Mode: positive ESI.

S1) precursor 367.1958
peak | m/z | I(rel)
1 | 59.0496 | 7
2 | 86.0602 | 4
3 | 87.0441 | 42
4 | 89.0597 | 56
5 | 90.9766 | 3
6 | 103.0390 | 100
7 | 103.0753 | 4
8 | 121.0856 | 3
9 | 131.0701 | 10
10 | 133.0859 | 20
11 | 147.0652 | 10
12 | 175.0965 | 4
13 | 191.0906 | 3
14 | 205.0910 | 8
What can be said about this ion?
C16H31O9+; most likely C16H30O9 as [M+H]+. No structure assigned. Eluted at 142 s.
Chance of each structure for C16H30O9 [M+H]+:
O=C1COCCOCCOCCOCCOCCOCCOCCO1 (in silico), p=0.17
none of these, p=0.83
Fragment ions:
59.0496 = C3H7O+
87.0441 = C4H7O2+
89.0597 = C4H9O2+
103.0390 = C4H7O3+
103.0753 = C5H11O2+
131.0701 = C6H11O3+
147.0652 = C6H11O4+

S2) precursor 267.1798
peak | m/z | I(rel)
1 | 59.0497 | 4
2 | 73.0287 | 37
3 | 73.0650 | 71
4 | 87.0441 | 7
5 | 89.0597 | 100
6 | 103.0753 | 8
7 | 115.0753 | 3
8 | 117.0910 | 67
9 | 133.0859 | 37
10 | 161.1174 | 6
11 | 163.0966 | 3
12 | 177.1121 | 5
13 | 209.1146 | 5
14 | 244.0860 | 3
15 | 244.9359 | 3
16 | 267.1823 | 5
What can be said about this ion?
Composition C12H27O6+; not identified further. Likely class: Organooxygen compounds. Eluted at 151 s.
Fragment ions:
73.0287 = C3H5O2+
73.0650 = C4H9O+
87.0441 = C4H7O2+
89.0597 = C4H9O2+
103.0753 = C5H11O2+
117.0910 = C6H13O2+
161.1174 = C8H17O3+
267.1823 = precursor

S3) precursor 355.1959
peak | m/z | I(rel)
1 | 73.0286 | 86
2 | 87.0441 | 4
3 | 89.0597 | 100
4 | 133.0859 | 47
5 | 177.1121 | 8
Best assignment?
C15H31O9+; most likely C15H30O9 as [M+H]+. No structure assigned. Likely class: Carboxylic acids and derivatives. Eluted at 155 s.
Chance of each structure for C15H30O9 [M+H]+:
O=COCCOCCOCCOCCOCCOCCOCCO (in silico), p=0.22
none of these, p=0.78
Fragment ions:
73.0286 = C3H5O2+
89.0597 = C4H9O2+

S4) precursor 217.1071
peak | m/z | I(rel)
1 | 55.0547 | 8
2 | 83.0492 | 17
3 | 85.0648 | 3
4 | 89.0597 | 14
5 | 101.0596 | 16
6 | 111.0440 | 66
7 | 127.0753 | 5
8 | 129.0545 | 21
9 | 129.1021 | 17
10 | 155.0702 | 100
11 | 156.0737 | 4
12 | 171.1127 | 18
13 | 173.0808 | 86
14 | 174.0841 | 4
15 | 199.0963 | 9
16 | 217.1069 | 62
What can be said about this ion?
Formula only (level 4): ion C10H17O5+; adduct uncertain. Eluted at 156 s.
Fragment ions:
55.0547 = C4H7+
83.0492 = C5H7O+
89.0597 = C4H9O2+
101.0596 = C5H9O2+
111.0440 = C6H7O2+
127.0753 = C7H11O2+ (loss of C3H6O3)
129.0545 = C6H9O3+ (loss of C4H8O2)
155.0702 = C8H11O3+ (loss of C2H6O2)
173.0808 = C8H13O4+ (loss of C2H4O)
199.0963 = C10H15O4+ (loss of H2O)
217.1069 = precursor

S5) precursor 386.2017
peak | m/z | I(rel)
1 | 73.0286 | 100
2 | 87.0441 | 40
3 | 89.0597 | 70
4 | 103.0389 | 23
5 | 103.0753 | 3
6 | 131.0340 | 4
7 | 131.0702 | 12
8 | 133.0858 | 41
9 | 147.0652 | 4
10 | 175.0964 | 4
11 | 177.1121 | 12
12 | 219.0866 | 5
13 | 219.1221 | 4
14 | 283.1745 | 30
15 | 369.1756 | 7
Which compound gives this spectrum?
C15H32NO10+; most likely C15H28O10 as [M+NH4]+. No structure assigned. Eluted at 158 s.
Fragment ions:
73.0286 = C3H5O2+
87.0441 = C4H7O2+
89.0597 = C4H9O2+
103.0389 = C4H7O3+
131.0340 = C5H7O4+
131.0702 = C6H11O3+
283.1745 = C12H27O7+
369.1756 = C15H29O10+ (loss of NH3)

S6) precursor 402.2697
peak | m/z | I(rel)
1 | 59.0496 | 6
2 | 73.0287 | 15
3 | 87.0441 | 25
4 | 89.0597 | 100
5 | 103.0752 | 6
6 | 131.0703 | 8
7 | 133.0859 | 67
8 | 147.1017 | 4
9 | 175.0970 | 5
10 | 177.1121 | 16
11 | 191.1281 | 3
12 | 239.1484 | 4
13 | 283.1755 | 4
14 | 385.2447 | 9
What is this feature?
C17H40NO9+; most likely C17H36O9 as [M+NH4]+. No structure assigned. Likely class: Organooxygen compounds. Eluted at 161 s.
Chance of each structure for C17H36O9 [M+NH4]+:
COCCOCCOCCOCCOCCOCCOCCOCCO, p=0.23
OCCOCCOCCOCCCOCCOCCOCCOCCO (in silico), p=0.06
OCCOCCOCCCOCCOCCOCCOCCOCCO (in silico), p=0.03
none of these, p=0.68
Fragment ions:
59.0496 = C3H7O+
73.0287 = C3H5O2+
87.0441 = C4H7O2+
89.0597 = C4H9O2+
103.0752 = C5H11O2+
131.0703 = C6H11O3+
147.1017 = C7H15O3+
175.0970 = C8H15O4+
283.1755 = C12H27O7+
385.2447 = C17H37O9+ (loss of NH3)

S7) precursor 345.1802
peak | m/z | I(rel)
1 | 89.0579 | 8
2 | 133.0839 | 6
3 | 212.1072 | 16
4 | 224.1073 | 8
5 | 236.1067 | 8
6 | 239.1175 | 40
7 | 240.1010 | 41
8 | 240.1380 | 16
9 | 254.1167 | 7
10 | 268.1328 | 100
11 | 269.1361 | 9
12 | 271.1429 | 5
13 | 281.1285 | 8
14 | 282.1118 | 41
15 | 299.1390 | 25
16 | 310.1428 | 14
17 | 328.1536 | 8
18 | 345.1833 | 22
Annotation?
Composition C19H25N2O4+; not identified further. Eluted at 165 s.
Fragment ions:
212.1072 = C14H14NO+
224.1073 = C15H14NO+
236.1067 = C16H14NO+
239.1175 = C15H15N2O+
240.1010 = C15H14NO2+
240.1380 = C16H18NO+
254.1167 = C16H16NO2+ (loss of C3H9NO2)
268.1328 = C17H18NO2+ (loss of C2H7NO2)
281.1285 = C17H17N2O2+ (loss of C2H8O2)
282.1118 = C17H16NO3+ (loss of C2H9NO)
299.1390 = C17H19N2O3+ (loss of C2H6O)
310.1428 = C19H20NO3+ (loss of H2O + NH3)
328.1536 = C19H22NO4+ (loss of NH3)
345.1833 = precursor

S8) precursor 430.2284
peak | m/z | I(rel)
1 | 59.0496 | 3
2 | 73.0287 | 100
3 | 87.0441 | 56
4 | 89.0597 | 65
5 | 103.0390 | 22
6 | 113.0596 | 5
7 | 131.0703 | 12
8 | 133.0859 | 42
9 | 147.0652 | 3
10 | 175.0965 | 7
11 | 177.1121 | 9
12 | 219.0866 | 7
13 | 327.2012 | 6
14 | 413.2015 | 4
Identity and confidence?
C17H36NO11+; most likely C17H32O11 as [M+NH4]+. No structure assigned. Likely class: Carboxylic acids and derivatives. Eluted at 169 s.
Chance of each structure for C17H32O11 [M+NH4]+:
O=COCCOCCOCCOCCOCCOCCOCCOCC(=O)O (in silico), p=0.09
COC(=O)COCCOCCOCCOCCOCCOCCOCC(=O)O, p=0.04
none of these, p=0.87
Fragment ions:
73.0287 = C3H5O2+
87.0441 = C4H7O2+
89.0597 = C4H9O2+
103.0390 = C4H7O3+
113.0596 = C6H9O2+
131.0703 = C6H11O3+
175.0965 = C8H15O4+
219.0866 = C9H15O6+
327.2012 = C14H31O8+
413.2015 = C17H33O11+ (loss of NH3)

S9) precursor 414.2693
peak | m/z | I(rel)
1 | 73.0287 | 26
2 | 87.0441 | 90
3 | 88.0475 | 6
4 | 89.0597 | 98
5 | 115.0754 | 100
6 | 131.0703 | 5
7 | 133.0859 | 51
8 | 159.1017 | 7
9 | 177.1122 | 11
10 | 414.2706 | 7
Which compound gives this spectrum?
C18H40NO9+; most likely C18H36O9 as [M+NH4]+. No structure assigned. Likely class: Organooxygen compounds. Eluted at 177 s.
Chance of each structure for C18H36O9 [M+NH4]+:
C=COCCOCCOCCOCCOCCOCCOCCOCCO, p=0.46
CCCC(=O)OCCOCCOCCOCCOCCOCCOCCO, p=0.05
1,4,7,10,13,16,19,22,25-nonaoxacycloheptacosane, C1COCCOCCOCCOCCOCCOCCOCCOCCO1, p=0.03
none of these, p=0.46
Fragment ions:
73.0287 = C3H5O2+
87.0441 = C4H7O2+
89.0597 = C4H9O2+
115.0754 = C6H11O2+
131.0703 = C6H11O3+
159.1017 = C8H15O3+
414.2706 = precursor

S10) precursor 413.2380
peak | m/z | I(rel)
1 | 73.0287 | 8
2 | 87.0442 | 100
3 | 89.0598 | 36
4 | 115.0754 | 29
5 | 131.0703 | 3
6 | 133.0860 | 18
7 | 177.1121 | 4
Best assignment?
C18H37O10+; most likely C18H36O10 as [M+H]+. No structure assigned. Eluted at 178 s.
Chance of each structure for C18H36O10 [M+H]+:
CC(=O)OCCOCCOCCOCCOCCOCCOCCOCCO (in silico), p=0.15
OCCOCCOCCOC=COCCOCCOCCOCCOCCO, p=0.08
COC(=O)CCOCCOCCOCCOCCOCCOCCOCCO, p=0.07
none of these, p=0.70
Fragment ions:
73.0287 = C3H5O2+
87.0442 = C4H7O2+
89.0598 = C4H9O2+
115.0754 = C6H11O2+

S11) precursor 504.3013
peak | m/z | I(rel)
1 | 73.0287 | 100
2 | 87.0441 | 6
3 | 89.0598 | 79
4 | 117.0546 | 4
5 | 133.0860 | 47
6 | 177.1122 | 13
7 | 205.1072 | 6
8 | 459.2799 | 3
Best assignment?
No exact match. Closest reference: undecaethylene glycol, OCCOCCOCCOCCOCCOCCOCCOCCOCCOCCOCCO ([M+NH4]+ 520.3328), shifted by -16.0313 (-CH4). Formula C21H42O12, [M+NH4]+. The formula is firmer than the structure. Eluted at 183 s.
Fragment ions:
73.0287 = C3H5O2+
87.0441 = C4H7O2+
89.0598 = C4H9O2+
117.0546 = C5H9O3+
205.1072 = C9H17O5+

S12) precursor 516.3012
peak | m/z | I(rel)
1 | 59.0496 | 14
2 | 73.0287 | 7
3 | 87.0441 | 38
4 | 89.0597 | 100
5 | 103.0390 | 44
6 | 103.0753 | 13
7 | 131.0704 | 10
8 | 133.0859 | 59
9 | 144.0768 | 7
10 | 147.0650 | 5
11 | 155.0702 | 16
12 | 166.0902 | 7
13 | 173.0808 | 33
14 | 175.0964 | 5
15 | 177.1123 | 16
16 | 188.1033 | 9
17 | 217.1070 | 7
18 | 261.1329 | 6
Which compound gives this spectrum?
C22H46NO12+; most likely C22H42O12 as [M+NH4]+. No structure assigned. Eluted at 194 s.
Chance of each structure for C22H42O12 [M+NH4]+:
O=C(O)CCCCC(=O)OCCOCCOCCOCCOCCOCCOCCOCCO, p=0.49
none of these, p=0.51
Fragment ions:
59.0496 = C3H7O+
73.0287 = C3H5O2+
87.0441 = C4H7O2+
89.0597 = C4H9O2+
103.0390 = C4H7O3+
103.0753 = C5H11O2+
131.0704 = C6H11O3+
147.0650 = C6H11O4+
155.0702 = C8H11O3+
173.0808 = C8H13O4+
175.0964 = C8H15O4+
217.1070 = C10H17O5+
261.1329 = C12H21O6+

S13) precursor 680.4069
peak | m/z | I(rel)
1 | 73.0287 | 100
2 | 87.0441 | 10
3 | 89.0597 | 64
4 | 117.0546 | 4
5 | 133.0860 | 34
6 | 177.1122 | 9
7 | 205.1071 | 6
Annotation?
C29H62NO16+; most likely C29H58O16 as [M+NH4]+. No structure assigned. Likely class: Carboxylic acids and derivatives. Eluted at 204 s.
Chance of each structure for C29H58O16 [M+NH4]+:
O=COCCOCCOCCOCCOCCOCCOCCOCCOCCOCCOCCOCCOCCOCCO (in silico), p=0.18
O=C(O)CCOCCOCCOCCOCCOCCOCCOCCOCCOCCOCCOCCOCCOCCO, p=0.07
COC(=O)COCCOCCOCCOCCOCCOCCOCCOCCOCCOCCOCCOCCOCCO, p=0.04
none of these, p=0.71
Fragment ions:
73.0287 = C3H5O2+
87.0441 = C4H7O2+
89.0597 = C4H9O2+
205.1071 = C9H17O5+

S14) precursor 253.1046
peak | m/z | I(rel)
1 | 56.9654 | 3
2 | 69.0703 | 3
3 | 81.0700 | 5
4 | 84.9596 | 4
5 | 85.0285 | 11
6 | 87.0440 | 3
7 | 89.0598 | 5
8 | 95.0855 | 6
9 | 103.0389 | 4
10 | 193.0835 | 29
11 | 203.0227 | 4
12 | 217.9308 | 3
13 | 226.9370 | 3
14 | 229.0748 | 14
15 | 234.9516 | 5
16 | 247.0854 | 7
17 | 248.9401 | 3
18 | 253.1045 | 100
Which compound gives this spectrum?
C11H18NaO5+; most likely C11H18O5 as [M+Na]+. No structure assigned. Eluted at 208 s.
Fragment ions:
69.0703 = C5H9+
81.0700 = C6H9+
85.0285 = C4H5O2+
87.0440 = C4H7O2+
89.0598 = C4H9O2+
95.0855 = C7H11+
103.0389 = C4H7O3+
193.0835 = C9H14NaO3+ (loss of C2H4O2)
253.1045 = precursor

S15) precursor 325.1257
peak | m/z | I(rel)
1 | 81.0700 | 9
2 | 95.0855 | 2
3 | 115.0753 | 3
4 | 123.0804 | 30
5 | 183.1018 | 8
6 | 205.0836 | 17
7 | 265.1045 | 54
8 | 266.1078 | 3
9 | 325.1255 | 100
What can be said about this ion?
C14H22NaO7+; most likely C14H22O7 as [M+Na]+. No structure assigned. Likely class: Carboxylic acids and derivatives. Eluted at 213 s.
Chance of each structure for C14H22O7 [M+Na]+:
(5,6-diacetyloxy-3,4-dimethyloxan-2-yl)methyl acetate, CC(=O)OCC1OC(OC(C)=O)C(OC(C)=O)C(C)C1C, p=0.19
CC(=O)OCC(OC(C)=O)C1CCC(C(C)OC(C)=O)O1, p=0.07
(3,6-diacetyloxy-4,5-dimethyloxan-2-yl)methyl acetate, CC(=O)OCC1OC(OC(C)=O)C(C)C(C)C1OC(C)=O, p=0.06
(3,4-diacetyloxy-5,6-dimethyloxan-2-yl)methyl acetate, CC(=O)OCC1OC(C)C(C)C(OC(C)=O)C1OC(C)=O, p=0.05
(3,5-diacetyloxy-4,6-dimethyloxan-2-yl)methyl acetate, CC(=O)OCC1OC(C)C(OC(C)=O)C(C)C1OC(C)=O, p=0.05
none of these, p=0.58
Fragment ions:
81.0700 = C6H9+
115.0753 = C6H11O2+
123.0804 = C8H11O+
183.1018 = C10H15O3+
205.0836 = C10H14NaO3+
265.1045 = C12H18NaO5+ (loss of C2H4O2)
325.1255 = precursor

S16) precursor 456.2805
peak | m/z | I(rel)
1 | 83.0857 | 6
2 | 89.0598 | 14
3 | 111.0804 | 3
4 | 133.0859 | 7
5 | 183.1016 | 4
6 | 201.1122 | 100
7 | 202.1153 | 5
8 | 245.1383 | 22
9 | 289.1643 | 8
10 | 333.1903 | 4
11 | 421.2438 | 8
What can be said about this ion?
C20H42NO10+; most likely C20H38O10 as [M+NH4]+. No structure assigned. Eluted at 217 s.
Chance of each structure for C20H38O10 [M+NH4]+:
O=C(O)CCCCCCC(=O)OCCOCCOCCOCCOCCOCCO (in silico), p=0.18
none of these, p=0.82
Fragment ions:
83.0857 = C6H11+
89.0598 = C4H9O2+
183.1016 = C10H15O3+
201.1122 = C10H17O4+
245.1383 = C12H21O5+
421.2438 = C20H37O9+ (loss of H2O + NH3)

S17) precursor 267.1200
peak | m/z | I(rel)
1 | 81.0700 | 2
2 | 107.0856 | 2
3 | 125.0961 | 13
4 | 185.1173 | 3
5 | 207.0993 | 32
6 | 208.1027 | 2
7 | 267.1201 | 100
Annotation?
C12H20NaO5+; most likely C12H20O5 as [M+Na]+. No structure assigned. Eluted at 218 s.
Chance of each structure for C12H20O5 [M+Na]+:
[(3R,5R,6S)-5-acetyloxy-2,4,6-trimethyloxan-3-yl] acetate, CC(=O)OC1C(C)OC(C)C(OC(C)=O)C1C, p=0.10
[(4S,5R)-2-acetyloxy-4,5,6-trimethyloxan-3-yl] acetate, CC(=O)OC1OC(C)C(C)C(C)C1OC(C)=O, p=0.08
CC(=O)OC1C(C)OC(C)C(C)C1OC(C)=O, p=0.06
(4-acetyloxy-3,6-dimethyloxan-2-yl)methyl acetate, CC(=O)OCC1OC(C)CC(OC(C)=O)C1C, p=0.05
CC(=O)OC1OC(C)C(OC(C)=O)C(C)C1C, p=0.05
none of these, p=0.66
Fragment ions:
81.0700 = C6H9+
107.0856 = C8H11+
125.0961 = C8H13O+
185.1173 = C10H17O3+ (loss of C2H3NaO2)
207.0993 = C10H16NaO3+ (loss of C2H4O2)
267.1201 = precursor

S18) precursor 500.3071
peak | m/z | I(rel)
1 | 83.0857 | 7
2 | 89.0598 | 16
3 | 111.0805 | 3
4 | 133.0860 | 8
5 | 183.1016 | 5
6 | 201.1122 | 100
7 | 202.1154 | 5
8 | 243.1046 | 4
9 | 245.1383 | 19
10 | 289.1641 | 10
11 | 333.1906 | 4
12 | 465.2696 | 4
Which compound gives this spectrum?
C22H46NO11+; most likely C22H42O11 as [M+NH4]+. No structure assigned. Eluted at 221 s.
Fragment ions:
83.0857 = C6H11+
89.0598 = C4H9O2+
183.1016 = C10H15O3+
201.1122 = C10H17O4+
245.1383 = C12H21O5+
465.2696 = C22H41O10+ (loss of H2O + NH3)

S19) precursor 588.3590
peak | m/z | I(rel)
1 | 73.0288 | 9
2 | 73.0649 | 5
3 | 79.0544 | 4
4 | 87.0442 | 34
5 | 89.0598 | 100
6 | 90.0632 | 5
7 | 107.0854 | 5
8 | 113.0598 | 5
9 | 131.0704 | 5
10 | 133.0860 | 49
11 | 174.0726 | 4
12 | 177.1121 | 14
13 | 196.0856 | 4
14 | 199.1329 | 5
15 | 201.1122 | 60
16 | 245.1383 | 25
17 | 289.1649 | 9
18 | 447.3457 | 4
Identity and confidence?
C26H54NO13+; most likely C26H50O13 as [M+NH4]+. No structure assigned. Eluted at 231 s.
Chance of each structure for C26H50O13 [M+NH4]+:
O=C(CCCCCCC(=O)OCCOCCOCCOCCOCCO)OCCOCCOCCOCCO (in silico), p=0.19
none of these, p=0.81
Fragment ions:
73.0288 = C3H5O2+
73.0649 = C4H9O+
79.0544 = C6H7+
87.0442 = C4H7O2+
89.0598 = C4H9O2+
107.0854 = C8H11+
113.0598 = C6H9O2+
131.0704 = C6H11O3+
199.1329 = C11H19O3+
201.1122 = C10H17O4+
245.1383 = C12H21O5+
289.1649 = C14H25O6+

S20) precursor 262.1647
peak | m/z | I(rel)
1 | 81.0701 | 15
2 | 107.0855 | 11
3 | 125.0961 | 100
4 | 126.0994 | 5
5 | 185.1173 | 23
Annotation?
Composition C12H24NO5+; not identified further. Eluted at 232 s.
Fragment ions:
81.0701 = C6H9+
107.0855 = C8H11+
125.0961 = C8H13O+
185.1173 = C10H17O3+ (loss of C2H7NO2)

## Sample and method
Organism: Homo sapiens
Mass spectrometer: Q Exactive
Study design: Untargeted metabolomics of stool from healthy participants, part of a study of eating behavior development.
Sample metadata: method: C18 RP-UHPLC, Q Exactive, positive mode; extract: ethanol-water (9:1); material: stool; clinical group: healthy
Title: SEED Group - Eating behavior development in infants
Tags: Metabolomics
